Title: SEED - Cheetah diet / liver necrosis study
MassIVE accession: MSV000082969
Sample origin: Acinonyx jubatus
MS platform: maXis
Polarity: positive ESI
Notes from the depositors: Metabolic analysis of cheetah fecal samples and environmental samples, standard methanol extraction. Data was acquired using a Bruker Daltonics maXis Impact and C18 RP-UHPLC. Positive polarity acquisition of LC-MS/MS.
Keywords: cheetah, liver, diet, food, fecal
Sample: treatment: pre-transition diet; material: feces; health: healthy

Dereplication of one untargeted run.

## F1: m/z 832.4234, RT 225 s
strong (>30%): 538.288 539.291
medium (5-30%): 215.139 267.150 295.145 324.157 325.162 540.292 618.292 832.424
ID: Likely formula C43H57N7O10 ([M+H]+, ion C43H58N7O10+). Class: Carboxylic acids and derivatives.
Chance of each structure for C43H57N7O10 [M+H]+: 0.18 CC(C)C(NC(=O)C1CCCN1C(=O)C(CCC(=O)O)NC(=O)C1CCCN1C(=O)C1CCCN1C(=O)C(Cc1ccccc1)NC(=O)C(N)Cc1ccccc1)C(=O)O (in silico); 0.82 other

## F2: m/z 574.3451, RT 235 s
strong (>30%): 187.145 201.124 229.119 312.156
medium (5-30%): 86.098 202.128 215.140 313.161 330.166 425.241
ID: Likely formula C26H47N5O9 ([M+H]+, ion C26H48N5O9+). Class: Carboxylic acids and derivatives.

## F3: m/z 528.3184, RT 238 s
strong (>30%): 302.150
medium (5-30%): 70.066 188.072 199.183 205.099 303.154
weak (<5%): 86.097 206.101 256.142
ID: Likely formula C28H41N5O5 ([M+H]+, ion C28H42N5O5+).
